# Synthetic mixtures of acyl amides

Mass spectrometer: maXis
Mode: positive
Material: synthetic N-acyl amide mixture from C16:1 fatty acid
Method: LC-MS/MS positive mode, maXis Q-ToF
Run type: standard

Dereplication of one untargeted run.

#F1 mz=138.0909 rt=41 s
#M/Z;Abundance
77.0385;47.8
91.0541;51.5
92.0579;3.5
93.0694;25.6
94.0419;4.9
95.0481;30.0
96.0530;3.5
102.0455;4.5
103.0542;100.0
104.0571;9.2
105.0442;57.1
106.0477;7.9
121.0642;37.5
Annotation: Composition C8H12NO+; not identified further. Estimated probability 1.00.
Peak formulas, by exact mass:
- 77.0385 = C6H5+ (C2H7NO lost)
- 91.0541 = C7H7+ (CH5NO lost)
- 93.0694 = C7H9+ (CH3NO lost)
- 95.0481 = C6H7O+ (C2H5N lost)
- 103.0542 = C8H7+ (H2O + NH3 lost)
- 121.0642 = C8H9O+ (NH3 lost)

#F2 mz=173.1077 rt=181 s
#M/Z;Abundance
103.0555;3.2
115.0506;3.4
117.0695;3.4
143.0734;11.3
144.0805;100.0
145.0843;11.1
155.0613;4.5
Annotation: Composition C11H13N2+; not identified further. Estimated probability 1.00.
Peak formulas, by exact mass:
- 143.0734 = C10H9N+•
- 144.0805 = C10H10N+ (CH3N lost)

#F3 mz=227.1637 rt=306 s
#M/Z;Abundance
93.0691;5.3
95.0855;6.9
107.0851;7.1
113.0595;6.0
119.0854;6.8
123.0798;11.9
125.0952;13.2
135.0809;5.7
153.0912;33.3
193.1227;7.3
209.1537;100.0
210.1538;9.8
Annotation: Composition C13H23O3+; not identified further. Estimated probability 1.00.
Peak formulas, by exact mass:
- 93.0691 = C7H9+
- 95.0855 = C7H11+
- 107.0851 = C8H11+
- 113.0595 = C6H9O2+
- 119.0854 = C9H11+
- 123.0798 = C8H11O+
- 125.0952 = C8H13O+
- 153.0912 = C9H13O2+ (C4H10O lost)
- 193.1227 = C12H17O2+ (CH6O lost)
- 209.1537 = C13H21O2+ (H2O lost)

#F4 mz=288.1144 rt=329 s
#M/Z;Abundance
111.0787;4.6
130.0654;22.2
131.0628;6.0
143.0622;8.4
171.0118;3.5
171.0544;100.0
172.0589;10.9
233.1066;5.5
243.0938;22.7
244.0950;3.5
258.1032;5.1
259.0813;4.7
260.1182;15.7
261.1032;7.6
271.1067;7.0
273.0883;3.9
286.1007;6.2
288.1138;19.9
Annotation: Ion C18H14N3O+, likely [M+H]+ of C18H13N3O; structure open. Estimated probability 0.92.
Candidates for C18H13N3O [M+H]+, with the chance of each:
- O=C1Nc2c([nH]c3ccccc23)C1c1c[nH]c2ccccc12 (in silico) 15%
- other 85%
Peak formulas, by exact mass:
- 130.0654 = C9H8N+
- 171.0544 = C10H7N2O+
- 233.1066 = C16H13N2+ (C2HNO lost)
- 260.1182 = C17H14N3+ (CO lost)
- 288.1138 = precursor

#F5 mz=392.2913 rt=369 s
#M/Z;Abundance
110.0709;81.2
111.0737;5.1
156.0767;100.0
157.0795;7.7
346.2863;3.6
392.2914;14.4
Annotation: Composition C22H38N3O3+; not identified further. Estimated probability 1.00.
Peak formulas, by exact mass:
- 110.0709 = C5H8N3+
- 156.0767 = C6H10N3O2+
- 392.2914 = precursor

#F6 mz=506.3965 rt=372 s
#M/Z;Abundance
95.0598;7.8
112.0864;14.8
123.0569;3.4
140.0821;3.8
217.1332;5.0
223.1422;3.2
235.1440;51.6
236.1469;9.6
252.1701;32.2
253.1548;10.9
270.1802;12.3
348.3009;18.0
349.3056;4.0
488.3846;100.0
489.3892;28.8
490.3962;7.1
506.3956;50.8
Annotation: Composition C29H52N3O4+; not identified further. Estimated probability 0.91.
Peak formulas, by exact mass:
- 95.0598 = C5H7N2+
- 112.0864 = C5H10N3+
- 217.1332 = C13H17N2O+
- 235.1440 = C13H19N2O2+
- 252.1701 = C13H22N3O2+
- 253.1548 = C13H21N2O3+
- 270.1802 = C13H24N3O3+
- 348.3009 = C21H38N3O+
- 488.3846 = C29H50N3O3+ (H2O lost)
- 506.3956 = precursor

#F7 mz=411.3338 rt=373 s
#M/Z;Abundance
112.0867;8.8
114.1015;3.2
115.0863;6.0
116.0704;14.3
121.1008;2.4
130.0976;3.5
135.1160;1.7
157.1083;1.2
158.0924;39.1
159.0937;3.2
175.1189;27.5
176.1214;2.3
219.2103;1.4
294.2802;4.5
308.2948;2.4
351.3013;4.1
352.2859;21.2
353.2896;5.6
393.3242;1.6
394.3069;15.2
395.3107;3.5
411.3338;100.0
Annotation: Composition C22H43N4O3+; not identified further. Estimated probability 1.00.
Peak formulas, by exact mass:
- 112.0867 = C5H10N3+
- 114.1015 = C5H12N3+
- 115.0863 = C5H11N2O+
- 116.0704 = C5H10NO2+
- 121.1008 = C9H13+
- 130.0976 = C5H12N3O+
- 135.1160 = C10H15+
- 158.0924 = C6H12N3O2+
- 175.1189 = C6H15N4O2+
- 308.2948 = C20H38NO+
- 394.3069 = C22H40N3O3+ (NH3 lost)
- 411.3338 = precursor

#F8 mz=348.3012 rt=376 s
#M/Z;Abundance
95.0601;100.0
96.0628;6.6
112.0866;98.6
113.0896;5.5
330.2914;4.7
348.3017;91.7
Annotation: Composition C21H38N3O+; not identified further. Estimated probability 1.00.
Peak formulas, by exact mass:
- 95.0601 = C5H7N2+
- 112.0866 = C5H10N3+
- 348.3017 = precursor

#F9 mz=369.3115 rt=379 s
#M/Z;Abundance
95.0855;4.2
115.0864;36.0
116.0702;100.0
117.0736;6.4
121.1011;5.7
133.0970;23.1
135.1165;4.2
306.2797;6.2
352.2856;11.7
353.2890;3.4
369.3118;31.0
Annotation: Ion C21H41N2O3+, likely [M+H]+ of C21H40N2O3; structure open. Class: Carboxylic acids and derivatives. Estimated probability 0.97.
Peak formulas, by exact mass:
- 95.0855 = C7H11+
- 115.0864 = C5H11N2O+
- 116.0702 = C5H10NO2+
- 121.1011 = C9H13+
- 133.0970 = C5H13N2O2+
- 135.1165 = C10H15+
- 306.2797 = C20H36NO+ (CH5NO2 lost)
- 369.3118 = precursor

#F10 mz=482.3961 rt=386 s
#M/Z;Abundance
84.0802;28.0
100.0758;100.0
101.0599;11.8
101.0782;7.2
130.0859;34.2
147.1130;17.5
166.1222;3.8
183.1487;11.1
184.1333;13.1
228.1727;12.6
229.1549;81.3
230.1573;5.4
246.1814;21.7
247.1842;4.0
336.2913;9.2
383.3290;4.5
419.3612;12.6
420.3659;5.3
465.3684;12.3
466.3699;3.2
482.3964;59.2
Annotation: C27H52N3O4+ fits the precursor and fragments; [M+H]+ of C27H51N3O4. Structure not assigned.
Peak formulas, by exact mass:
- 84.0802 = C5H10N+
- 100.0758 = C5H10NO+
- 101.0599 = C5H9O2+
- 130.0859 = C6H12NO2+
- 147.1130 = C6H15N2O2+
- 183.1487 = C10H19N2O+
- 184.1333 = C10H18NO2+
- 229.1549 = C11H21N2O3+
- 246.1814 = C11H24N3O3+
- 419.3612 = C26H47N2O2+ (CH5NO2 lost)
- 465.3684 = C27H49N2O4+ (NH3 lost)
- 482.3964 = precursor

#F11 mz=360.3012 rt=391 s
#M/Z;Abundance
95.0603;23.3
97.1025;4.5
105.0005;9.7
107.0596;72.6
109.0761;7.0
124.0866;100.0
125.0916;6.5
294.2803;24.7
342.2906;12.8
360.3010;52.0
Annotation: Ion C22H38N3O+, likely [M+H]+ of C22H37N3O; structure open. Estimated probability 0.88.
Candidates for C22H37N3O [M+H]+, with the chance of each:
- N-(2-pyrazin-2-ylethyl)hexadec-9-enamide, CCCCCCC=CCCCCCCCC(=O)NCCc1cnccn1 16%
- N-(2-pyrimidin-5-ylethyl)hexadec-9-enamide, CCCCCCC=CCCCCCCCC(=O)NCCc1cncnc1 8%
- other 76%
Peak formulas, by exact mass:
- 95.0603 = C5H7N2+
- 107.0596 = C6H7N2+
- 109.0761 = C6H9N2+
- 124.0866 = C6H10N3+
- 342.2906 = C22H36N3+ (H2O lost)
- 360.3010 = precursor

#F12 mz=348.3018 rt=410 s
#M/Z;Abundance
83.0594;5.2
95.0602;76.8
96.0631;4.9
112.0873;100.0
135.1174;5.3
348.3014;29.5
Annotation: Ion C21H38N3O+, likely [M+H]+ of C21H37N3O; structure open. Estimated probability 0.98.
Peak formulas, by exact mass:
- 83.0594 = C4H7N2+
- 95.0602 = C5H7N2+
- 112.0873 = C5H10N3+
- 135.1174 = C10H15+
- 348.3014 = precursor

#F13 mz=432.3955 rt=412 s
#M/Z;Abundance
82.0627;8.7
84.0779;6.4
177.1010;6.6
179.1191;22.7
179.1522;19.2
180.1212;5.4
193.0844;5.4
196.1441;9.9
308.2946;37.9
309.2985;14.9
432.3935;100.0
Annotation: Unknown.

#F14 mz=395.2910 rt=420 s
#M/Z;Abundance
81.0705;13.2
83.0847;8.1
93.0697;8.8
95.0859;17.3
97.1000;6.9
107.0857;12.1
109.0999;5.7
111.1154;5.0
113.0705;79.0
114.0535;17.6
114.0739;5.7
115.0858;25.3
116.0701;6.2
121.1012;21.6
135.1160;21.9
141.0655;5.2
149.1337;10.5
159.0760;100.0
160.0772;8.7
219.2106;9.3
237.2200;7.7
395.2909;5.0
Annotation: Composition C22H39N2O4+; not identified further. Another ion of the same compound would help confirm this. Estimated probability 0.93.
Peak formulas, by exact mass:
- 81.0705 = C6H9+
- 83.0847 = C6H11+
- 93.0697 = C7H9+
- 95.0859 = C7H11+
- 97.1000 = C7H13+
- 107.0857 = C8H11+
- 113.0705 = C5H9N2O+
- 115.0858 = C5H11N2O+
- 116.0701 = C5H10NO2+
- 121.1012 = C9H13+
- 135.1160 = C10H15+
- 141.0655 = C6H9N2O2+
- 159.0760 = C6H11N2O3+
- 219.2106 = C16H27+
- 237.2200 = C16H29O+
- 395.2909 = precursor

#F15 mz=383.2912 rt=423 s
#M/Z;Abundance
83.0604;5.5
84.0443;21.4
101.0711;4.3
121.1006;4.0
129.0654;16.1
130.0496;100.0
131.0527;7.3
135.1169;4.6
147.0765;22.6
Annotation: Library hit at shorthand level: FA 16:1 amide of glutamine | C21H38N2O4 | [M+H]+.
Peak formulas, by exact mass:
- 83.0604 = C4H7N2+
- 84.0443 = C4H6NO+
- 101.0711 = C4H9N2O+
- 121.1006 = C9H13+
- 129.0654 = C5H9N2O2+
- 130.0496 = C5H8NO3+
- 135.1169 = C10H15+
- 147.0765 = C5H11N2O3+

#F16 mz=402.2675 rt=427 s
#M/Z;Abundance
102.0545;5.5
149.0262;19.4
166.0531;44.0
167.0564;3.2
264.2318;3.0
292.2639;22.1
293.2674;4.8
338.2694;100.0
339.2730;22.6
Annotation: Composition C21H40NO4S+; not identified further. Class: Carboxylic acids and derivatives. Estimated probability 1.00.
Peak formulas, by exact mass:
- 102.0545 = C4H8NO2+
- 149.0262 = C5H9O3S+
- 166.0531 = C5H12NO3S+
- 292.2639 = C19H34NO+
- 338.2694 = C20H36NO3+ (CH4OS lost)

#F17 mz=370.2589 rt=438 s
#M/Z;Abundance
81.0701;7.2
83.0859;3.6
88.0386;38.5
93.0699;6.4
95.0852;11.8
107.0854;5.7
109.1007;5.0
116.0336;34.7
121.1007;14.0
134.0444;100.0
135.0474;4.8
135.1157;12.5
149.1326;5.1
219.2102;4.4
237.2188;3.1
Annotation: Ion C20H36NO5+, likely [M+H]+ of C20H35NO5; structure open. Estimated probability 0.98.
Peak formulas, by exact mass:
- 81.0701 = C6H9+
- 88.0386 = C3H6NO2+
- 93.0699 = C7H9+
- 95.0852 = C7H11+
- 107.0854 = C8H11+
- 109.1007 = C8H13+
- 116.0336 = C4H6NO3+
- 121.1007 = C9H13+
- 134.0444 = C4H8NO4+
- 135.1157 = C10H15+
- 149.1326 = C11H17+
- 219.2102 = C16H27+

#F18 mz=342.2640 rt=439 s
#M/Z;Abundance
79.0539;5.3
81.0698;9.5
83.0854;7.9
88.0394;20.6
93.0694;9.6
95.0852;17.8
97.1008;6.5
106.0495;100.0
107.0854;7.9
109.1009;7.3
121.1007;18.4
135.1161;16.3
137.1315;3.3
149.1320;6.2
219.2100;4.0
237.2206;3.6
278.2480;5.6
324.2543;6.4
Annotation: Composition C19H36NO4+; not identified further. Estimated probability 1.00.
Peak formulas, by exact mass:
- 79.0539 = C6H7+
- 81.0698 = C6H9+
- 83.0854 = C6H11+
- 88.0394 = C3H6NO2+
- 93.0694 = C7H9+
- 95.0852 = C7H11+
- 97.1008 = C7H13+
- 106.0495 = C3H8NO3+
- 107.0854 = C8H11+
- 109.1009 = C8H13+
- 121.1007 = C9H13+
- 135.1161 = C10H15+
- 149.1320 = C11H17+
- 219.2100 = C16H27+
- 278.2480 = C18H32NO+ (CH2O2 + H2O lost)

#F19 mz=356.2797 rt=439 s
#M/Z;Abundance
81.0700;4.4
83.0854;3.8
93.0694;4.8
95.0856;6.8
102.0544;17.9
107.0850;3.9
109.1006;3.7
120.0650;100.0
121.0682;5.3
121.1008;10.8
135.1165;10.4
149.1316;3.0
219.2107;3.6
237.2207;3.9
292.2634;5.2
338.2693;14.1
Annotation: Composition C20H38NO4+; not identified further. Estimated probability 1.00.
Peak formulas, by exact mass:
- 81.0700 = C6H9+
- 93.0694 = C7H9+
- 95.0856 = C7H11+
- 102.0544 = C4H8NO2+
- 120.0650 = C4H10NO3+
- 121.1008 = C9H13+
- 135.1165 = C10H15+
- 292.2634 = C19H34NO+ (CH2O2 + H2O lost)
- 338.2693 = C20H36NO3+ (H2O lost)

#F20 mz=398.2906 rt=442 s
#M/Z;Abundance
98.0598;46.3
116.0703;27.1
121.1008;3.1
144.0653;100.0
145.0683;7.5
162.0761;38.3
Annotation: Composition C22H40NO5+; not identified further. Estimated probability 1.00.
Peak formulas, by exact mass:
- 98.0598 = C5H8NO+
- 116.0703 = C5H10NO2+
- 144.0653 = C6H10NO3+
- 162.0761 = C6H12NO4+

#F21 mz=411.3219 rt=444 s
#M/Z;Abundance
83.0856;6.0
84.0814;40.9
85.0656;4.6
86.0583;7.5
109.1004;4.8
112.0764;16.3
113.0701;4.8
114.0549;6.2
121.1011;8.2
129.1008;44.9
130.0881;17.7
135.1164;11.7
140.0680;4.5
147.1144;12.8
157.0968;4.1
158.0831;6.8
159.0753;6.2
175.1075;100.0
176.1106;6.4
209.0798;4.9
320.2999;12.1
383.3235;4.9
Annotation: Composition C23H43N2O4+; not identified further. Estimated probability 0.93.
Peak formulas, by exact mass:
- 83.0856 = C6H11+
- 84.0814 = C5H10N+
- 109.1004 = C8H13+
- 112.0764 = C6H10NO+
- 113.0701 = C5H9N2O+
- 114.0549 = C5H8NO2+
- 121.1011 = C9H13+
- 135.1164 = C10H15+
- 157.0968 = C7H13N2O2+
- 159.0753 = C6H11N2O3+
- 175.1075 = C7H15N2O3+
- 209.0798 = C11H13O4+

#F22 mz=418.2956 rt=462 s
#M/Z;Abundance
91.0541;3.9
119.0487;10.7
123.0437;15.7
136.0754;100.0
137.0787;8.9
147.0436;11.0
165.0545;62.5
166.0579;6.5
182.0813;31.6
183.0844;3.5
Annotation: Ion C25H40NO4+, likely [M+H]+ of C25H39NO4; structure open. Estimated probability 0.97.
Peak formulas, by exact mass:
- 119.0487 = C8H7O+
- 123.0437 = C7H7O2+
- 136.0754 = C8H10NO+
- 147.0436 = C9H7O2+
- 165.0545 = C9H9O3+
- 182.0813 = C9H12NO3+

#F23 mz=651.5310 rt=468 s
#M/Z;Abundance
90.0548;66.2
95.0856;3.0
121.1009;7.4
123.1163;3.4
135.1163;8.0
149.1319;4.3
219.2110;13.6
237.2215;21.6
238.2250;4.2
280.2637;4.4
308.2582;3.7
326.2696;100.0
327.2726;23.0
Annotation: Composition C38H71N2O6+; not identified further. Estimated probability 0.95.
Peak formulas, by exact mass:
- 90.0548 = C3H8NO2+
- 121.1009 = C9H13+
- 135.1163 = C10H15+
- 149.1319 = C11H17+
- 219.2110 = C16H27+
- 237.2215 = C16H29O+
- 280.2637 = C18H34NO+
- 326.2696 = C19H36NO3+

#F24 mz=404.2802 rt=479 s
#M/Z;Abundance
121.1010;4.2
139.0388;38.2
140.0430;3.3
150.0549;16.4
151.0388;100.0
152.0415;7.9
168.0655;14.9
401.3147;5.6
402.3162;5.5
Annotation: Best ion formula, uncertain: C24H38NO4+. Estimated probability 0.84.
Peak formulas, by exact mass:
- 121.1010 = C9H13+
- 139.0388 = C7H7O3+
- 150.0549 = C8H8NO2+
- 151.0388 = C8H7O3+
- 168.0655 = C8H10NO3+

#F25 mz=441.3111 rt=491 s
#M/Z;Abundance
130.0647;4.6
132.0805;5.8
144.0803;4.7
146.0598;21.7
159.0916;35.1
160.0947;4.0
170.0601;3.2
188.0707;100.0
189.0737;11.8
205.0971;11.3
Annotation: Composition C27H41N2O3+; not identified further. Estimated probability 1.00.
Peak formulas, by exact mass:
- 130.0647 = C9H8N+
- 132.0805 = C9H10N+
- 144.0803 = C10H10N+
- 146.0598 = C9H8NO+
- 159.0916 = C10H11N2+
- 188.0707 = C11H10NO2+
- 205.0971 = C11H13N2O2+
